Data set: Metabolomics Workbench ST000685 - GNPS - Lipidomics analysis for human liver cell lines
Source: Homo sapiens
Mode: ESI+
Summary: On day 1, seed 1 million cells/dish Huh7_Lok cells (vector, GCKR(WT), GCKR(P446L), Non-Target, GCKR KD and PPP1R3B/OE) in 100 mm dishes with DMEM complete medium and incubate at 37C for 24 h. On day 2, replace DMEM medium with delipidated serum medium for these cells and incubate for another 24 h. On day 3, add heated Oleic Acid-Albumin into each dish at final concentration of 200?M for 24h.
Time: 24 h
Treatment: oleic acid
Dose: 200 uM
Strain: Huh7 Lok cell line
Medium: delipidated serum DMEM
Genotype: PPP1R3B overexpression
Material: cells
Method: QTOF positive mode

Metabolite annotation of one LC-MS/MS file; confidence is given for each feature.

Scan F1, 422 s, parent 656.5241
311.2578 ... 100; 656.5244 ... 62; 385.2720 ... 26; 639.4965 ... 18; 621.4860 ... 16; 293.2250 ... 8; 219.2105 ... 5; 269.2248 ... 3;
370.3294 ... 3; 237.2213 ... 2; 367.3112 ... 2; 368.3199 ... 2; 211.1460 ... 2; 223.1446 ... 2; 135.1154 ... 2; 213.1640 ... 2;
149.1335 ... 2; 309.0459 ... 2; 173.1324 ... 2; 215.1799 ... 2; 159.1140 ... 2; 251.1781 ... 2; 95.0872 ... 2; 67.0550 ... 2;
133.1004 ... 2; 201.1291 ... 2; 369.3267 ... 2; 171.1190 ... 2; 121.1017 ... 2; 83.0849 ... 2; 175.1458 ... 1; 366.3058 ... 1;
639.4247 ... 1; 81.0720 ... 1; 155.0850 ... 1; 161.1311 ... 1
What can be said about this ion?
Lipid: DG 16:1_22:6 (C41H66O5, [M+NH4]+).
Assigned peaks: 219.2105 = C16H27+ | 293.2250 = C22H29+ | 311.2578 = C19H35O3+ | 385.2720 = C25H37O3+ | 621.4860 = C41H65O4+ loss of H2O + NH3 | 639.4965 = C41H67O5+ loss of NH3 | 656.5244 = precursor

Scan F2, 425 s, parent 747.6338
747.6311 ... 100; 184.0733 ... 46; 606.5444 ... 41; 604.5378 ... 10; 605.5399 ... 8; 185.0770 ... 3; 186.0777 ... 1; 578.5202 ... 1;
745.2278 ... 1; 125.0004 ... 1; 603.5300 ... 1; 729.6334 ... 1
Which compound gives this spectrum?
Fragments are those of a sphingomyelin. Mass fits SM 37:0;O2, C42H87N2O6P, as [M+H]+.
Assigned peaks: 184.0733 = C5H15NO4P+ | 747.6311 = precursor

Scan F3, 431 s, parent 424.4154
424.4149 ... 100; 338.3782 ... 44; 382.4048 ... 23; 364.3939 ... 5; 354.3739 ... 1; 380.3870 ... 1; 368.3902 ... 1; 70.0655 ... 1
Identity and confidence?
Tentative composition C27H54NO2+. Confidence 0.76.
Assigned peaks: 338.3782 = C23H48N+ loss of C4H6O2 | 364.3939 = C25H50N+ loss of C2H4O2 | 382.4048 = C25H52NO+ loss of C2H2O | 424.4149 = precursor

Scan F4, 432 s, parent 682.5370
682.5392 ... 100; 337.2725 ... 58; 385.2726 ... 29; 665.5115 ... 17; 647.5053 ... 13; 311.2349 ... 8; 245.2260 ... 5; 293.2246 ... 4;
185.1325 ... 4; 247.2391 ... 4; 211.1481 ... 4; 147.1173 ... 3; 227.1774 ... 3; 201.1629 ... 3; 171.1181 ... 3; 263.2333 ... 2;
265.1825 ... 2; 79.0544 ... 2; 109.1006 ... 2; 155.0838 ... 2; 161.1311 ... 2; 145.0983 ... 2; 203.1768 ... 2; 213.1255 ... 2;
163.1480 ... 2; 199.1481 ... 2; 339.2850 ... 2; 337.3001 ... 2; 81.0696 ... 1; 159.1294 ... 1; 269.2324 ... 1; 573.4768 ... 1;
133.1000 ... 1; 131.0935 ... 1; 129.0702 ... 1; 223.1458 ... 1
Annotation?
[M+NH4]+ of DG 18:2_22:6, C43H68O5 (rule-based lipid annotation).
Assigned peaks: 147.1173 = C11H15+ | 185.1325 = C14H17+ | 201.1629 = C15H21+ | 211.1481 = C16H19+ | 227.1774 = C17H23+ | 245.2260 = C18H29+ | 293.2246 = C22H29+ | 311.2349 = C22H31O+ | 337.2725 = C21H37O3+ | 385.2726 = C25H37O3+ | 647.5053 = C43H67O4+ loss of H2O + NH3 | 665.5115 = C43H69O5+ loss of NH3 | 682.5392 = precursor

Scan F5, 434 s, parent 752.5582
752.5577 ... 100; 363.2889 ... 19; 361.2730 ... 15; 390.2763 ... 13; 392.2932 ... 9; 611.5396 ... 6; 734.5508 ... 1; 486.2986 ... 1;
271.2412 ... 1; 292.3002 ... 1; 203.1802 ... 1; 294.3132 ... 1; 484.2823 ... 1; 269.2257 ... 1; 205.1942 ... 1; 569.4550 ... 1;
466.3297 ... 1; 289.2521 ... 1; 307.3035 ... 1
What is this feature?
Likely formula C43H78NO7P ([M+H]+, ion C43H79NO7P+). Likely class: Glycerophospholipids. Confidence 0.96.
Assigned peaks: 203.1802 = C15H23+ | 271.2412 = C20H31+ | 292.3002 = C20H38N+ | 294.3132 = C20H40N+ | 361.2730 = C23H37O3+ | 363.2889 = C23H39O3+ | 486.2986 = C25H45NO6P+ | 611.5396 = C41H71O3+ | 734.5508 = C43H77NO6P+ loss of H2O | 752.5577 = precursor

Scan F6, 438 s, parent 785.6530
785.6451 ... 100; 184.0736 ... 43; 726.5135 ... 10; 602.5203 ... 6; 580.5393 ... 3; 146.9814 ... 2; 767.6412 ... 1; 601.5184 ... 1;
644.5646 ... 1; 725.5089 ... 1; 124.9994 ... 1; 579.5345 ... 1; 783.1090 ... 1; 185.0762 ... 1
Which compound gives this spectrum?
[M+H]+ of SM 40:2;O2, C45H89N2O6P. Confidence 0.98.
Assigned peaks: 184.0736 = C5H15NO4P+ | 785.6451 = precursor

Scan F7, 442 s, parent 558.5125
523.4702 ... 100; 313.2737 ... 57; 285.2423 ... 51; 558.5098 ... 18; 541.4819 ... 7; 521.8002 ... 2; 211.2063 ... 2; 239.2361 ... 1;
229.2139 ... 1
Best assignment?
DG 14:0_16:0, C33H64O5, [M+NH4]+; diacylglycerol by its class-specific fragments.
Assigned peaks: 285.2423 = C17H33O3+ | 313.2737 = C19H37O3+ | 523.4702 = C33H63O4+ loss of H2O + NH3 | 541.4819 = C33H65O5+ loss of NH3 | 558.5098 = precursor

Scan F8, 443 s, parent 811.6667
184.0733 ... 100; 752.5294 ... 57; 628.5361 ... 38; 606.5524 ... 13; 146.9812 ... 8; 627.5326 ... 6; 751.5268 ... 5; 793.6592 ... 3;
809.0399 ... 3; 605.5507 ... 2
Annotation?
[M+H]+ of SM 42:3;O2, C47H91N2O6P. Confidence 0.95.
Assigned peaks: 184.0733 = C5H15NO4P+

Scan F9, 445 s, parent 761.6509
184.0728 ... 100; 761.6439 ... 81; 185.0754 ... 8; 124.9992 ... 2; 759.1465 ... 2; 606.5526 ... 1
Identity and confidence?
Lipid: SM 38:0;O2 (C43H89N2O6P, [M+H]+).
Assigned peaks: 184.0728 = C5H15NO4P+ | 761.6439 = precursor

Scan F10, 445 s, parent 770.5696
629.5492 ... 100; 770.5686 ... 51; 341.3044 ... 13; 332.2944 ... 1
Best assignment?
Composition C43H81NO8P+; not identified further. Likely class: Glycerophospholipids. Confidence 0.99.
Assigned peaks: 341.3044 = C21H41O3+ | 629.5492 = C41H73O4+ | 770.5686 = precursor

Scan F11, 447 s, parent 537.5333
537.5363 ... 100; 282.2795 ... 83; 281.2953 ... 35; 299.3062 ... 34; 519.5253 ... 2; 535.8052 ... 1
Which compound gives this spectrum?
Likely formula C34H68N2O2 ([M+H]+, ion C34H69N2O2+). Confidence 0.99.
Ranked candidates for C34H68N2O2 [M+H]+: N-[2-(hexadecanoylamino)ethyl]hexadecanamide, CCCCCCCCCCCCCCCC(=O)NCCNC(=O)CCCCCCCCCCCCCCC, p=0.62 | 2-hexyl-N-[2-(2-hexyldecanoylamino)ethyl]decanamide, CCCCCCCCC(CCCCCC)C(=O)NCCNC(=O)C(CCCCCC)CCCCCCCC, p=0.04 | other, p=0.34
Assigned peaks: 281.2953 = C18H37N2+ | 282.2795 = C18H36NO+ | 299.3062 = C18H39N2O+ | 537.5363 = precursor

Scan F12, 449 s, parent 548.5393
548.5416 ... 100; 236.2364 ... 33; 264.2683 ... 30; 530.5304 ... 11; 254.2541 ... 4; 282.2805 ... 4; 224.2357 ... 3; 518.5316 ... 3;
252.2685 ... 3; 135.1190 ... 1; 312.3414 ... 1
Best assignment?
[M+H-H2O]+ of Cer 36:1;O2, C36H71NO3 (rule-based lipid annotation).
Assigned peaks: 224.2357 = C15H30N+ | 236.2364 = C16H30N+ | 252.2685 = C17H34N+ | 264.2683 = C18H34N+ | 282.2805 = C18H36NO+ | 518.5316 = C35H68NO+ loss of CH2O | 530.5304 = C36H68NO+ loss of H2O | 548.5416 = precursor

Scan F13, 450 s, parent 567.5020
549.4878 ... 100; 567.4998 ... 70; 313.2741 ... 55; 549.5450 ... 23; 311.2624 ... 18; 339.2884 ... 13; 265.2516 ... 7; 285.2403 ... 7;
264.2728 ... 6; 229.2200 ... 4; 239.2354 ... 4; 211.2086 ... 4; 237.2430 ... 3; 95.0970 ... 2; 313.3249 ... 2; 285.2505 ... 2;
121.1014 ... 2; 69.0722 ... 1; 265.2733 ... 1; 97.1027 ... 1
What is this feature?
Likely formula C35H66O5 ([M+H]+, ion C35H67O5+). Likely class: Glycerolipids. Confidence 0.98.
Assigned peaks: 265.2516 = C18H33O+ | 285.2403 = C17H33O3+ | 313.2741 = C19H37O3+ | 339.2884 = C21H39O3+ | 549.4878 = C35H65O4+ loss of H2O | 567.4998 = precursor

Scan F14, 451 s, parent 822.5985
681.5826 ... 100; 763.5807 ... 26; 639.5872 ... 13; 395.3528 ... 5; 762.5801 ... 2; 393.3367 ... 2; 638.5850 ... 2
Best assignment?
Lipid: PE 42:5 (C47H84NO8P, [M+H]+).
Assigned peaks: 395.3528 = C25H47O3+ | 681.5826 = C45H77O4+ | 763.5807 = C45H82NO6P+•

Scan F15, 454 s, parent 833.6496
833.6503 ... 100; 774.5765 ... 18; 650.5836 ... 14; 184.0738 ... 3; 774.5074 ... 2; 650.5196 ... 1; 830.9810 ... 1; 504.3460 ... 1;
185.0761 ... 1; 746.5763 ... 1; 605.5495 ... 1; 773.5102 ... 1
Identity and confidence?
[M+Na]+ of SM 42:3;O2, C47H91N2O6P. Confidence 0.94.
Assigned peaks: 504.3460 = C26H51NO6P+ | 774.5765 = C44H82NNaO6P+ loss of C3H9N | 833.6503 = precursor

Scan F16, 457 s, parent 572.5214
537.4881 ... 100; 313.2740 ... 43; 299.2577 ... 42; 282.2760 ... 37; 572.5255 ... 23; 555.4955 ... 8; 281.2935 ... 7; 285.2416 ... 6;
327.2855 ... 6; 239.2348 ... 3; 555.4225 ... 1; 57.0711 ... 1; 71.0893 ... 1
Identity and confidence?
Tentative composition C34H70NO5+.
Assigned peaks: 285.2416 = C17H33O3+ | 299.2577 = C18H35O3+ | 313.2740 = C19H37O3+ | 537.4881 = C34H65O4+ loss of H2O + NH3 | 555.4955 = C34H67O5+ loss of NH3 | 572.5255 = precursor

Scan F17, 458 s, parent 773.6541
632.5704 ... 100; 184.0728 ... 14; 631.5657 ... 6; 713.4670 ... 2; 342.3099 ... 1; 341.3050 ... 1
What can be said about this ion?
[M+H]+ of SM 39:1;O2, C44H89N2O6P. Confidence 0.94.
Assigned peaks: 184.0728 = C5H15NO4P+ | 632.5704 = C37H79NO4P+

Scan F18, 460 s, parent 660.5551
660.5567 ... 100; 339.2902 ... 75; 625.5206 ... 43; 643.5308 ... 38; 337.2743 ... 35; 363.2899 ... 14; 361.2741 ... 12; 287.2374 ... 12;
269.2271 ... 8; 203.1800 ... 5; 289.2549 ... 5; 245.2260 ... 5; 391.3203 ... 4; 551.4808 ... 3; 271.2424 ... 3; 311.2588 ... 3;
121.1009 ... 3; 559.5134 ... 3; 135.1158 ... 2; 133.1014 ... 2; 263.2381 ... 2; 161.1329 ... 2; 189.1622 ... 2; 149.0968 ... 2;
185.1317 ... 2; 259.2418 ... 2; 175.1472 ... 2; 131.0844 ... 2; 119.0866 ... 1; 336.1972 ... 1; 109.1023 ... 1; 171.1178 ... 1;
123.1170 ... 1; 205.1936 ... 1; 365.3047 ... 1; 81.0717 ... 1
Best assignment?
diacylglycerol; DG 38:5; C41H70O5; [M+NH4]+. Sum composition; the individual chains are not resolved.
Assigned peaks: 203.1800 = C15H23+ | 245.2260 = C18H29+ | 269.2271 = C20H29+ | 271.2424 = C20H31+ | 287.2374 = C20H31O+ | 311.2588 = C19H35O3+ | 337.2743 = C21H37O3+ | 339.2902 = C21H39O3+ | 361.2741 = C23H37O3+ | 363.2899 = C23H39O3+ | 391.3203 = C25H43O3+ | 551.4808 = C38H63O2+ | 625.5206 = C41H69O4+ loss of H2O + NH3 | 643.5308 = C41H71O5+ loss of NH3 | 660.5567 = precursor
